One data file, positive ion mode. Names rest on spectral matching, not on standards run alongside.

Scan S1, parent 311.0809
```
• mz: 68.050, int: 18 <C4H6N+>
• mz: 80.050, int: 18 <C5H6N+>
• mz: 92.050, int: 360 <C6H6N+>
• mz: 93.055, int: 43
• mz: 108.044, int: 603 <C6H6NO+>
• mz: 109.048, int: 53
• mz: 127.051, int: 43 <C5H7N2O2+>
• mz: 141.053, int: 44
• mz: 154.061, int: 92
• mz: 155.069, int: 71
• mz: 156.011, int: 268 <C6H6NO2S+>
• mz: 156.077, int: 786 <C6H10N3O2+>
• mz: 157.080, int: 64
• mz: 173.058, int: 66
• mz: 218.023, int: 58 <C6H8N3O4S+ (loss of C6H7N)>
• mz: 230.080, int: 23
• mz: 245.104, int: 42 <C12H13N4O2+ (loss of H2O2S)>
• mz: 311.081, int: 999 <precursor>
```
[M+H]+, C12H14N4O4S, COc1cc(NS(=O)(=O)c2ccc(N)cc2)nc(OC)n1, Sulfadimethoxine [level 2] The isomer Sulfadoxine (COc1ncnc(NS(=O)(=O)c2ccc(N)cc2)c1OC) fits about as well. RT = 417 s

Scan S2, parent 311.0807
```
• mz: 92.050, int: 326 <C6H6N+>
• mz: 93.054, int: 34
• mz: 108.044, int: 531 <C6H6NO+>
• mz: 109.047, int: 29
• mz: 127.050, int: 38 <C5H7N2O2+>
• mz: 141.053, int: 30
• mz: 154.061, int: 90
• mz: 155.068, int: 41
• mz: 156.011, int: 250 <C6H6NO2S+>
• mz: 156.077, int: 723 <C6H10N3O2+>
• mz: 157.013, int: 19
• mz: 157.048, int: 20
• mz: 157.079, int: 52
• mz: 173.058, int: 56
• mz: 218.024, int: 35 <C6H8N3O4S+ (loss of C6H7N)>
• mz: 230.078, int: 21
• mz: 245.102, int: 35
• mz: 311.081, int: 999 <precursor>
```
C12H14N4O4S, seen as [M+H]+. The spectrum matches Sulfadimethoxine, COc1cc(NS(=O)(=O)c2ccc(N)cc2)nc(OC)n1 (MSI level 2). Ambiguous: Sulfadoxine (COc1ncnc(NS(=O)(=O)c2ccc(N)cc2)c1OC) fits too. RT = 419 s

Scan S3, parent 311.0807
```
• mz: 80.049, int: 27 <C5H6N+>
• mz: 92.049, int: 387 <C6H6N+>
• mz: 93.054, int: 42
• mz: 99.055, int: 20
• mz: 108.044, int: 611 <C6H6NO+>
• mz: 109.047, int: 50
• mz: 127.050, int: 39 <C5H7N2O2+>
• mz: 141.053, int: 35
• mz: 154.061, int: 94
• mz: 155.068, int: 51
• mz: 156.011, int: 273 <C6H6NO2S+>
• mz: 156.077, int: 846 <C6H10N3O2+>
• mz: 157.079, int: 59
• mz: 173.059, int: 70
• mz: 218.023, int: 60 <C6H8N3O4S+ (loss of C6H7N)>
• mz: 230.080, int: 37
• mz: 245.104, int: 65 <C12H13N4O2+ (loss of H2O2S)>
• mz: 311.081, int: 999 <precursor>
```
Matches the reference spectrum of Sulfadimethoxine. Formula C12H14N4O4S, ion [M+H]+, structure COc1cc(NS(=O)(=O)c2ccc(N)cc2)nc(OC)n1. Ambiguous: Sulfadoxine (COc1ncnc(NS(=O)(=O)c2ccc(N)cc2)c1OC) fits too. Belongs to Benzene and substituted derivatives. RT = 420 s

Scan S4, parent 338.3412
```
• mz: 69.070, int: 60
• mz: 81.070, int: 58 <C6H9+>
• mz: 83.085, int: 119 <C6H11+>
• mz: 93.070, int: 45 <C7H9+>
• mz: 95.085, int: 72 <C7H11+>
• mz: 97.065, int: 49 <C6H9O+>
• mz: 97.101, int: 105 <C7H13+>
• mz: 100.076, int: 57 <C5H10NO+>
• mz: 107.085, int: 41 <C8H11+>
• mz: 109.101, int: 45 <C8H13+>
• mz: 111.080, int: 41 <C7H11O+>
• mz: 114.091, int: 50 <C6H12NO+>
• mz: 121.101, int: 46 <C9H13+>
• mz: 135.117, int: 46 <C10H15+>
• mz: 303.304, int: 77 <C22H39+ (loss of H2O + NH3)>
• mz: 321.315, int: 191 <C22H41O+ (loss of NH3)>
• mz: 322.318, int: 43
• mz: 338.341, int: 999 <precursor>
```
C22H43NO, seen as [M+H]+: FA 22:1 amide. Double-bond position and branching are not determined. Class: fatty acid amide. RT = 1126 s

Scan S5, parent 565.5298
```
• mz: 95.086, int: 75 <C7H11+>
• mz: 97.101, int: 53 <C7H13+>
• mz: 109.101, int: 98 <C8H13+>
• mz: 175.148, int: 145 <C13H19+>
• mz: 193.158, int: 97 <C13H21O+>
• mz: 211.170, int: 72 <C13H23O2+>
• mz: 228.196, int: 999 <C13H26NO2+>
• mz: 229.199, int: 140
```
Formula C35H68N2O3 ([M+H]+), rings plus double bonds: 3. No structure assigned. RT = 1129 s

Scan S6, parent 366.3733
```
• mz: 69.070, int: 79 <C5H9+>
• mz: 81.070, int: 70 <C6H9+>
• mz: 83.086, int: 133 <C6H11+>
• mz: 85.101, int: 56 <C6H13+>
• mz: 93.070, int: 51 <C7H9+>
• mz: 95.085, int: 91 <C7H11+>
• mz: 97.101, int: 134 <C7H13+>
• mz: 107.086, int: 51 <C8H11+>
• mz: 111.080, int: 70 <C7H11O+>
• mz: 331.338, int: 57
• mz: 349.347, int: 179 <C24H45O+ (loss of NH3)>
• mz: 366.373, int: 999 <precursor>
```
Ion formula C24H48NO+; adduct and structure open. Likely class: Fatty Acyls. Estimated probability 1.00. RT = 1219 s

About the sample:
Instrument: impact II
Run type: blank
Dataset: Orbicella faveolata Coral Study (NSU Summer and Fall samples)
